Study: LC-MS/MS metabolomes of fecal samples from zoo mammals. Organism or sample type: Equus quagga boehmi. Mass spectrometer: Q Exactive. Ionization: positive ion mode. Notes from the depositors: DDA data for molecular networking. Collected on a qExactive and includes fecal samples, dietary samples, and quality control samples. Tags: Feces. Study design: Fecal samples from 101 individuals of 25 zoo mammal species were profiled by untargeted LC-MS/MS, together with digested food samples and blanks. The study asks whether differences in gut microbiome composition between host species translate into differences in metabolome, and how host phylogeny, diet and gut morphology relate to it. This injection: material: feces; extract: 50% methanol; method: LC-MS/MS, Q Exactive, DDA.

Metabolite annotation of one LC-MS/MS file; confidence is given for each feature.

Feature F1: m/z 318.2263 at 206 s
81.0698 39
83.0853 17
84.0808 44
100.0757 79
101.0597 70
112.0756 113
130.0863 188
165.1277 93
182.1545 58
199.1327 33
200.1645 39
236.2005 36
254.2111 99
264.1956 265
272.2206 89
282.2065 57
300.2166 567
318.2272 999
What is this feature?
Likely formula C16H31NO5 ([M+H]+, ion C16H32NO5+). (p = 0.99).
Peaks:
  318.2272: C16H32NO5+ (precursor)
  300.2166: C16H30NO4+ loss of H2O
  282.2065: C16H28NO3+ loss of 2 H2O
  264.1956: C16H26NO2+ loss of 3 H2O
  254.2111: C15H28NO2+ loss of CH2O2 + H2O
  236.2005: C15H26NO+ loss of CH6O4
  200.1645: C11H22NO2+ loss of C5H10O3
  199.1327: C11H19O3+ loss of C5H13NO2
  182.1545: C11H20NO+ loss of C5H12O4
  165.1277: C11H17O+ loss of C5H15NO4
  130.0863: C6H12NO2+ loss of C10H20O3
  112.0756: C6H10NO+
  101.0597: C5H9O2+
  100.0757: C5H10NO+
  84.0808: C5H10N+
  81.0698: C6H9+

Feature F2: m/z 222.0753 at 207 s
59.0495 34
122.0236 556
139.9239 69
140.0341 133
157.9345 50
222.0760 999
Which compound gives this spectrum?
Ion formula probably C11H12NO4+. (p = 0.63).
Peaks:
  222.0760: C11H12NO4+ (precursor)
  140.0341: C6H6NO3+ loss of C5H6O
  122.0236: C6H4NO2+ loss of C5H8O2
  59.0495: C3H7O+ loss of C8H5NO3

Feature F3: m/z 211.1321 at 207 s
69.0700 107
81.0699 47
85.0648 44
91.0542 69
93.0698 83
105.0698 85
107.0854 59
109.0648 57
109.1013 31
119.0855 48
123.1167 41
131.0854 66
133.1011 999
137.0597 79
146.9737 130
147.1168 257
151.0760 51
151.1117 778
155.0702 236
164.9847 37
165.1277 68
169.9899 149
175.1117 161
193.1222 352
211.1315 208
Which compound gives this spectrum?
Putatively Jasmonic acid (C12H18O3, [M+H]+): CCC=CCC1C(=O)CCC1CC(=O)O. Compound class: Lipids and lipid-like molecules > Fatty Acyls.
Peaks:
  211.1315: C12H19O3+ (precursor)
  193.1222: C12H17O2+ loss of H2O
  175.1117: C12H15O+ loss of 2 H2O
  165.1277: C11H17O+ loss of CH2O2
  155.0702: C8H11O3+ (piece *CC1C(=O)CCC1CC(=O)O)
  151.1117: C10H15O+ (piece *C1CCC(=O)C1CC=CCC)
  151.0760: C9H11O2+ loss of C3H8O
  147.1168: C11H15+ loss of CH2O2 + H2O
  137.0597: C8H9O2+ loss of C4H10O
  133.1011: C10H13+ loss of C2H6O3
  131.0854: C10H11+ loss of C2H8O3
  123.1167: C9H15+ loss of C3H4O3
  119.0855: C9H11+ loss of C3H8O3
  109.1013: C8H13+ loss of C4H6O3
  109.0648: C7H9O+ loss of C5H10O2
  107.0854: C8H11+ loss of C4H8O3
  105.0698: C8H9+ loss of C4H10O3
  93.0698: C7H9+ loss of C5H10O3
  91.0542: C7H7+ loss of C5H12O3
  85.0648: C5H9O+ loss of C7H10O2
  81.0699: C6H9+ loss of C6H10O3
  69.0700: C5H9+ (piece *CC=CCC)

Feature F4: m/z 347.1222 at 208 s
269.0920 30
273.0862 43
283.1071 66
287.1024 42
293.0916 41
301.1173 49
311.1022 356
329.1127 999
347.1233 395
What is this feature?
Likely formula C17H18N2O6 ([M+H]+, ion C17H19N2O6+). (p = 0.90).
Possible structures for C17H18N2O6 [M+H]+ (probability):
  O=Cc1cc(CCC(=O)O)c(Cc2[nH]c(C=O)cc2CCC(=O)O)[nH]1: 21%
  other: 79%
Peaks:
  347.1233: C17H19N2O6+ (precursor)
  329.1127: C17H17N2O5+ loss of H2O
  311.1022: C17H15N2O4+ loss of 2 H2O
  301.1173: C16H17N2O4+ loss of CH2O2
  293.0916: C17H13N2O3+ loss of 3 H2O
  287.1024: C15H15N2O4+ loss of C2H4O2
  283.1071: C16H15N2O3+ loss of CH2O2 + H2O
  273.0862: C14H13N2O4+ loss of C3H6O2

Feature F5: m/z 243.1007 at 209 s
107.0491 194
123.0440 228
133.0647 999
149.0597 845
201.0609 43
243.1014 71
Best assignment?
Level 3: C15H14O3 | [M+H]+ | Equol or isomer | Oc1ccc(C2COc3cc(O)ccc3C2)cc1.
Peaks:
  243.1014: C15H15O3+ (precursor)
  149.0597: C9H9O2+ loss of C6H6O
  133.0647: C9H9O+ loss of C6H6O2
  123.0440: C7H7O2+ loss of C8H8O
  107.0491: C7H7O+ loss of C8H8O2

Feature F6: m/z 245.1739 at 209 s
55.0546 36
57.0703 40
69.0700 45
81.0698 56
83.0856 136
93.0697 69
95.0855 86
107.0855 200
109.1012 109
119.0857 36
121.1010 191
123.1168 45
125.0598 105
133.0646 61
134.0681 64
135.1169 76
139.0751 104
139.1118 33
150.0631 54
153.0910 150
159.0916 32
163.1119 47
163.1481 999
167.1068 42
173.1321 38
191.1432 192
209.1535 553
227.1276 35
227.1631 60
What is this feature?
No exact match. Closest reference: 3-hydroxylauric acid, CCCCCCCCCC(O)CC(=O)O ([M+H]+ 217.1798), shifted by +27.9949 (+CO). Likely C13H24O4, observed as [M+H]+. The scaffold is a hypothesis.
Peaks:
  227.1631: C13H23O3+ loss of H2O
  209.1535: C13H21O2+ loss of 2 H2O
  191.1432: C13H19O+ loss of 3 H2O
  167.1068: C10H15O2+ loss of C3H10O2
  163.1481: C12H19+ loss of CH6O4
  163.1119: C11H15O+ loss of C2H10O3
  139.1118: C9H15O+ loss of C4H10O3
  135.1169: C10H15+ loss of C3H10O4
  133.0646: C9H9O+ loss of C4H16O3
  125.0598: C7H9O2+ loss of C6H16O2
  123.1168: C9H15+ loss of C4H10O4
  121.1010: C9H13+ loss of C4H12O4
  109.1012: C8H13+ loss of C5H12O4
  107.0855: C8H11+ loss of C5H14O4
  95.0855: C7H11+ loss of C6H14O4
  93.0697: C7H9+ loss of C6H16O4
  83.0856: C6H11+ loss of C7H14O4
  81.0698: C6H9+ loss of C7H16O4

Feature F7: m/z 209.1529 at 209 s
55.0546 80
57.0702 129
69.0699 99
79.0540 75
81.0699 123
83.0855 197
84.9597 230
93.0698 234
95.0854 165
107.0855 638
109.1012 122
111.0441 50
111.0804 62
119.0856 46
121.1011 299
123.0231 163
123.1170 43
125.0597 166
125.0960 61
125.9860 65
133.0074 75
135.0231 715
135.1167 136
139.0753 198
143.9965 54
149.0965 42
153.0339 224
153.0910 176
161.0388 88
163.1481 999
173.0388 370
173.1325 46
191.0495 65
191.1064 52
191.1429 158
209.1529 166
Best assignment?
Composition C13H21O2+; not identified further. (p = 1.00).
Peaks:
  209.1529: C13H21O2+ (precursor)
  191.1429: C13H19O+ loss of H2O
  173.1325: C13H17+ loss of 2 H2O
  163.1481: C12H19+ loss of CH2O2
  153.0910: C9H13O2+ loss of C4H8
  149.0965: C10H13O+ loss of C3H8O
  139.0753: C8H11O2+ loss of C5H10
  135.1167: C10H15+ loss of C3H6O2
  125.0960: C8H13O+ loss of C5H8O
  125.0597: C7H9O2+ loss of C6H12
  123.1170: C9H15+ loss of C4H6O2
  121.1011: C9H13+ loss of C4H8O2
  119.0856: C9H11+ loss of C4H10O2
  111.0804: C7H11O+ loss of C6H10O
  111.0441: C6H7O2+ loss of C7H14
  109.1012: C8H13+ loss of C5H8O2
  107.0855: C8H11+ loss of C5H10O2
  95.0854: C7H11+ loss of C6H10O2
  93.0698: C7H9+ loss of C6H12O2
  83.0855: C6H11+ loss of C7H10O2
  81.0699: C6H9+ loss of C7H12O2
  79.0540: C6H7+ loss of C7H14O2
  69.0699: C5H9+ loss of C8H12O2
  57.0702: C4H9+ loss of C9H12O2
  55.0546: C4H7+ loss of C9H14O2

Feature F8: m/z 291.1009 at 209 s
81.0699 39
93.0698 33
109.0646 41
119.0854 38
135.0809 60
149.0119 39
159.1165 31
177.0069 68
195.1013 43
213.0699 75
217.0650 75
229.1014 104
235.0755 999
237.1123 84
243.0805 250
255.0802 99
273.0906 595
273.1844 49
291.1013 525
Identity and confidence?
Precursor ion composition C19H15O3+; no structure assigned.
Peaks:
  291.1013: C19H15O3+ (precursor)
  273.0906: C19H13O2+ loss of H2O
  255.0802: C19H11O+ loss of 2 H2O
  243.0805: C18H11O+ loss of CH4O2
  235.0755: C16H11O2+ loss of C3H4O
  229.1014: C18H13+ loss of CH2O3
  217.0650: C16H9O+ loss of C3H6O2
  213.0699: C17H9+ loss of C2H6O3
  109.0646: C7H9O+ loss of C12H6O2
